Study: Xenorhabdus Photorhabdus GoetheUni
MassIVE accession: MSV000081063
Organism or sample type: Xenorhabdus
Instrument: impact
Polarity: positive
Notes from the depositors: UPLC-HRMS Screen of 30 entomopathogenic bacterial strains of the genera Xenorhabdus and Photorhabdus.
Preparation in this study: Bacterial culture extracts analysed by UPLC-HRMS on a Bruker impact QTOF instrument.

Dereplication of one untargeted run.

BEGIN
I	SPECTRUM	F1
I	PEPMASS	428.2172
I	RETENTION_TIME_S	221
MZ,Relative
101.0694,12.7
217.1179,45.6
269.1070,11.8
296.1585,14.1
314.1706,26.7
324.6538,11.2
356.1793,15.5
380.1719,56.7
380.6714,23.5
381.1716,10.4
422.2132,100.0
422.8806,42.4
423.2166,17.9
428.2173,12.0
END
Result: Unassigned.

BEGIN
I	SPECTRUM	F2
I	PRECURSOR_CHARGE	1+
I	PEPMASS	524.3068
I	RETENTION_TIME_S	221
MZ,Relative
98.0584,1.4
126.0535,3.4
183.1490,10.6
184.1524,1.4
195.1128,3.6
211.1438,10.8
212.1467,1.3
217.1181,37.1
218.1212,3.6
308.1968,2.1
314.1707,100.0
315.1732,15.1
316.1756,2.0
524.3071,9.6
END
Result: Likely formula C25H41N5O7 ([M+H]+, ion C25H42N5O7+).
Candidates for C25H41N5O7 [M+H]+, with the chance of each: 0.16 CCC(C)C(NC(=O)C1CCCN1)C(=O)N1CCCC1C(=O)N1CCCC1C(=O)NC(C(=O)O)C(C)O (in silico); 0.08 CC(C)CC(NC(=O)C1CCCN1)C(=O)N1CCCC1C(=O)N1CCCC1C(=O)NC(C(=O)O)C(C)O (in silico); 0.76 not listed
Annotated peaks: 183.1490 = C10H19N2O+; 211.1438 = C11H19N2O2+; 217.1181 = C9H17N2O4+; 524.3071 = C25H42N5O7+ precursor

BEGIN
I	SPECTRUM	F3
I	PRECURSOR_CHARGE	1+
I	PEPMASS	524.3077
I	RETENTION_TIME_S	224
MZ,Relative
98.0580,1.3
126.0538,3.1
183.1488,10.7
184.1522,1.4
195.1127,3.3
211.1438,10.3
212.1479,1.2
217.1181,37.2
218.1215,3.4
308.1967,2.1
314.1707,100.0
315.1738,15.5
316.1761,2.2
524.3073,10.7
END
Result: Likely formula C25H41N5O7 ([M+H]+, ion C25H42N5O7+). Likely class: Polypeptides.
Candidates for C25H41N5O7 [M+H]+, with the chance of each: 0.16 CCC(C)C(NC(=O)C1CCCN1)C(=O)N1CCCC1C(=O)N1CCCC1C(=O)NC(C(=O)O)C(C)O (in silico); 0.08 CC(C)CC(NC(=O)C1CCCN1)C(=O)N1CCCC1C(=O)N1CCCC1C(=O)NC(C(=O)O)C(C)O (in silico); 0.76 not listed
Annotated peaks: 183.1488 = C10H19N2O+; 211.1438 = C11H19N2O2+; 524.3073 = C25H42N5O7+ precursor

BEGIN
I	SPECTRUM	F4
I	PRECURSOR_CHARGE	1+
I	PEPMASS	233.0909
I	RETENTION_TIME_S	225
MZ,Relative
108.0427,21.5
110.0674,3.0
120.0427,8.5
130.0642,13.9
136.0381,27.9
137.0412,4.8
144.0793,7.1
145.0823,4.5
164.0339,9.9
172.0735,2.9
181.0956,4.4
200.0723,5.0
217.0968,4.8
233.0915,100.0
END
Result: Best ion formula, uncertain: C12H13N2O3+.
Annotated peaks: 108.0427 = C6H6NO+; 120.0427 = C7H6NO+; 130.0642 = C9H8N+; 136.0381 = C7H6NO2+ (loss of C5H7NO); 144.0793 = C10H10N+ (loss of C2H3NO3); 164.0339 = C8H6NO3+ (loss of C4H7N); 172.0735 = C11H10NO+ (loss of CH3NO2); 233.0915 = C12H13N2O3+ precursor

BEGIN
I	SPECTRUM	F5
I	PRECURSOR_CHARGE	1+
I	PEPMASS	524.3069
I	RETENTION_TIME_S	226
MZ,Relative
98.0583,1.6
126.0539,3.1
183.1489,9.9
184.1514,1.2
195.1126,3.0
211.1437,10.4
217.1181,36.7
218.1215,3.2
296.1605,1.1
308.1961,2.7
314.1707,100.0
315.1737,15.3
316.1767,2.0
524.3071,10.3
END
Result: Likely formula C25H41N5O7 ([M+H]+, ion C25H42N5O7+). Likely class: Polypeptides.
Candidates for C25H41N5O7 [M+H]+, with the chance of each: 0.16 CCC(C)C(NC(=O)C1CCCN1)C(=O)N1CCCC1C(=O)N1CCCC1C(=O)NC(C(=O)O)C(C)O (in silico); 0.08 CC(C)CC(NC(=O)C1CCCN1)C(=O)N1CCCC1C(=O)N1CCCC1C(=O)NC(C(=O)O)C(C)O (in silico); 0.76 not listed
Annotated peaks: 183.1489 = C10H19N2O+; 211.1437 = C11H19N2O2+; 217.1181 = C9H17N2O4+; 524.3071 = C25H42N5O7+ precursor

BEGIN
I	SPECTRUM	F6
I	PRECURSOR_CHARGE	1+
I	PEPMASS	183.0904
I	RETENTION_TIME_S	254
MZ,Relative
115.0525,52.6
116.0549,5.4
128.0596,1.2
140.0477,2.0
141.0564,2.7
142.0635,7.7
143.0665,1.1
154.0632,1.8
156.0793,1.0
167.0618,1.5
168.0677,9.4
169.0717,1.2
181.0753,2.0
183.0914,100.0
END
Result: C12H10N2, seen as [M+H]+; assigned to Harman, Cc1nccc2c1[nH]c1ccccc12.
Candidates for C12H10N2 [M+H]+, with the chance of each: 0.93 Harman, Cc1nccc2c1[nH]c1ccccc12; 0.07 not listed
Annotated peaks: 115.0525 = C9H7+ (loss of C3H4N2); 142.0635 = C10H8N+ (loss of C2H3N); 183.0914 = C12H11N2+ precursor

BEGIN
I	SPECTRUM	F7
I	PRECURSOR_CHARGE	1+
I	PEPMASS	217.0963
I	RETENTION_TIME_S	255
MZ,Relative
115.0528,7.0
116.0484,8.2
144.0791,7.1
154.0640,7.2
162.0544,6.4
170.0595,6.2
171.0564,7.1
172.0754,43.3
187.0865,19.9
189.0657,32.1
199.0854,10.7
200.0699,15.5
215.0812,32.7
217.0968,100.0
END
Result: Likely formula C12H12N2O2 ([M+H]+, ion C12H13N2O2+).
Annotated peaks: 115.0528 = C9H7+; 116.0484 = C8H6N+; 144.0791 = C10H10N+ (loss of C2H3NO2); 154.0640 = C11H8N+ (loss of CH5NO2); 162.0544 = C9H8NO2+ (loss of C3H5N); 170.0595 = C11H8NO+ (loss of CH5NO); 172.0754 = C11H10NO+ (loss of CH3NO); 187.0865 = C11H11N2O+ (loss of CH2O); 189.0657 = C10H9N2O2+ (loss of C2H4); 199.0854 = C12H11N2O+ (loss of H2O); 200.0699 = C12H10NO2+ (loss of NH3); 217.0968 = C12H13N2O2+ precursor

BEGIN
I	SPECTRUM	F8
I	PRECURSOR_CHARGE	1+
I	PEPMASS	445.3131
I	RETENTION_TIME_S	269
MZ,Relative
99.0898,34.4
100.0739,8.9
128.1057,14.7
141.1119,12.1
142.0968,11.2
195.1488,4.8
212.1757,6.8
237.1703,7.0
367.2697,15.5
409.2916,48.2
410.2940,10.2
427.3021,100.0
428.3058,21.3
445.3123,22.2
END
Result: Composition C20H41N6O5+; not identified further. Another ion of the same compound would help confirm this.
Annotated peaks: 99.0898 = C5H11N2+; 100.0739 = C5H10NO+; 128.1057 = C7H14NO+; 141.1119 = C6H13N4+; 142.0968 = C6H12N3O+; 195.1488 = C11H19N2O+; 367.2697 = C19H35N4O3+ (loss of CH6N2O2); 409.2916 = C20H37N6O3+ (loss of 2 H2O); 427.3021 = C20H39N6O4+ (loss of H2O); 445.3123 = C20H41N6O5+ precursor

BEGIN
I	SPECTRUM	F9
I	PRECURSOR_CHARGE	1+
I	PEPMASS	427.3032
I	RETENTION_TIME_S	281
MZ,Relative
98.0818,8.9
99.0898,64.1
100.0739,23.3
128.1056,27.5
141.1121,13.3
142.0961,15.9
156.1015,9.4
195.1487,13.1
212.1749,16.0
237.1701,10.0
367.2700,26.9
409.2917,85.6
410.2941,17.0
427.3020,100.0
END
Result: Formula C20H38N6O4, ion [M+H]+. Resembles leupeptin (CC(=O)NC(CC(C)C)C(=O)NC(CC(C)C)C(=O)NC(C=O)CCCN=C(N)N) but not peak for peak; possibly an isomer.
Annotated peaks: 99.0898 = C5H11N2+; 100.0739 = C5H10NO+; 128.1056 = C7H14NO+; 141.1121 = C6H13N4+; 142.0961 = C6H12N3O+; 156.1015 = C8H14NO2+; 195.1487 = C11H19N2O+; 212.1749 = C11H22N3O+; 237.1701 = C12H21N4O+; 367.2700 = C19H35N4O3+ (loss of CH4N2O); 409.2917 = C20H37N6O3+ (loss of H2O); 427.3020 = C20H39N6O4+ precursor

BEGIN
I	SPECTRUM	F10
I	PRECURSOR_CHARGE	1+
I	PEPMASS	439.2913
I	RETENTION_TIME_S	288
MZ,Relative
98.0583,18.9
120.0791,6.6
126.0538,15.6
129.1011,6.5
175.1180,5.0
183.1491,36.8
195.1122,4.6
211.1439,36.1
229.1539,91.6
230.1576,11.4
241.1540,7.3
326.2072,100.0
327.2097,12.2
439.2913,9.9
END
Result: Likely formula C22H38N4O5 ([M+H]+, ion C22H39N4O5+). Likely class: Polypeptides.
Candidates for C22H38N4O5 [M+H]+, with the chance of each: 0.09 CC(C)CC(N)C(=O)N1CCCC1C(=O)N1CCCC1C(=O)NC(CC(C)C)C(=O)O; 0.07 CCC(C)C(N)C(=O)N1CCCC1C(=O)N1CCCC1C(=O)NC(CC(C)C)C(=O)O (in silico); 0.04 CCC(C)C(NC(=O)C1CCCN1C(=O)C1CCCN1C(=O)C(N)CC(C)C)C(=O)O (in silico); 0.04 CCC(C)C(N)C(=O)N1CCCC1C(=O)N1CCCC1C(=O)NC(C(=O)O)C(C)CC (in silico); 0.76 not listed
Annotated peaks: 98.0583 = C5H8NO+; 120.0791 = C8H10N+; 126.0538 = C6H8NO2+; 129.1011 = C6H13N2O+; 175.1180 = C6H15N4O2+; 183.1491 = C10H19N2O+; 195.1122 = C10H15N2O2+; 211.1439 = C11H19N2O2+; 229.1539 = C11H21N2O3+; 241.1540 = C12H21N2O3+; 439.2913 = C22H39N4O5+ precursor

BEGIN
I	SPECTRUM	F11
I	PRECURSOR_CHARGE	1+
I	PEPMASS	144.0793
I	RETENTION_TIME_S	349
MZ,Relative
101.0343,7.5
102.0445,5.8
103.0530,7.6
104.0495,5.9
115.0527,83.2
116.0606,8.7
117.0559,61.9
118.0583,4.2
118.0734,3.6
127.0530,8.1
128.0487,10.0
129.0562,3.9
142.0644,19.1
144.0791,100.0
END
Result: Composition C10H10N+; not identified further. Likely class: Indoles and derivatives.
Annotated peaks: 103.0530 = C8H7+ (loss of C2H3N); 104.0495 = C7H6N+ (loss of C3H4); 115.0527 = C9H7+ (loss of CH3N); 127.0530 = C10H7+ (loss of NH3); 128.0487 = C9H6N+ (loss of CH4); 144.0791 = C10H10N+ precursor

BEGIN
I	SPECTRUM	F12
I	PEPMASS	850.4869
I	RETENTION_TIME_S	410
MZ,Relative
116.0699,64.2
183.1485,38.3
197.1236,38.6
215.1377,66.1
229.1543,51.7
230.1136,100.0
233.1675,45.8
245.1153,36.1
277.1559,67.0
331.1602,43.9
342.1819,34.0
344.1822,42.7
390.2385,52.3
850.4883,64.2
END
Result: No confident match or formula.
